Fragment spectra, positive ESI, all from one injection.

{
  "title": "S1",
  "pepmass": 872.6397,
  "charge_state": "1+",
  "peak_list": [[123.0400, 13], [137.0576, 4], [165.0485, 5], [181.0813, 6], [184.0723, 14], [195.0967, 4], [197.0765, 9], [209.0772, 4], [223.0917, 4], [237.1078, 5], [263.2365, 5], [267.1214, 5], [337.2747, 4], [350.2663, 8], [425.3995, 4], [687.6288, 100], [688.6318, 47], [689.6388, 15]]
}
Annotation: Level 3: PS 42:2 | C48H90NO10P | [M+H]+. RT = 534 s.
Annotated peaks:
- 263.2365 = C18H31O+
- 425.3995 = C27H53O3+
- 687.6288 = C45H83O4+

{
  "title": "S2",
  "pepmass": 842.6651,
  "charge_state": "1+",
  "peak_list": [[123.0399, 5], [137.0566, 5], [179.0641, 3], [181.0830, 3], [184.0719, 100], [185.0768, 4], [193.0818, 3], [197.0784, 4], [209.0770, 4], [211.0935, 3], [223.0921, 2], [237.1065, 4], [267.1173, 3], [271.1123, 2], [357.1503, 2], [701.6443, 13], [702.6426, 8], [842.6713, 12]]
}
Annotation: Composition C48H93NO8P+; not identified further. Class: Glycerophospholipids. RT = 560 s.
Annotated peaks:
- 184.0719 = C9H12O4+•
- 701.6443 = C46H85O4+
- 702.6426 = C45H84NO4+
- 842.6713 = C48H93NO8P+ precursor

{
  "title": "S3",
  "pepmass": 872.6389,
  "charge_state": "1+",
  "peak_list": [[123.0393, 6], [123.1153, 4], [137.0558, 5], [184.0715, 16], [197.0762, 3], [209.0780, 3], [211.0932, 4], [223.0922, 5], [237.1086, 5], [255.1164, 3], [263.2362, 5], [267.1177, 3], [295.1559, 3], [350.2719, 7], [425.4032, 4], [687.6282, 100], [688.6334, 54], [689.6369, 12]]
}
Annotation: Fragments are those of a phosphatidylserine. Mass fits PS 42:2, C48H90NO10P, as [M+H]+. RT = 566 s.
Annotated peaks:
- 263.2362 = C18H31O+
- 687.6282 = C45H83O4+
- 688.6334 = C41H87NO4P+

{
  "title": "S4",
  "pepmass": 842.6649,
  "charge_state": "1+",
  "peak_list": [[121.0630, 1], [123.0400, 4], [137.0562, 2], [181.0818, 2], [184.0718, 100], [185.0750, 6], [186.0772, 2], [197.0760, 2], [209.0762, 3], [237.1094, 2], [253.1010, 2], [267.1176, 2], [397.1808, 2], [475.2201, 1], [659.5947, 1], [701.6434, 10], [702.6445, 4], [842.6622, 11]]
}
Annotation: The ion is best explained as C48H93NO8P+. RT = 586 s.
Annotated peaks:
- 701.6434 = C46H85O4+
- 842.6622 = C48H93NO8P+ precursor

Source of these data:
Source given for the study: food metagenome
Acquired on: maXis
Study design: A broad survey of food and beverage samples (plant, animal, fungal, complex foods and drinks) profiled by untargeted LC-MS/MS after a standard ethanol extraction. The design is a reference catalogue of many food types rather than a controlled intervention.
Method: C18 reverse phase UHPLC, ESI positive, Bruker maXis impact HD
Project: GFOP - Food - Beverage - Data set 1
Tags: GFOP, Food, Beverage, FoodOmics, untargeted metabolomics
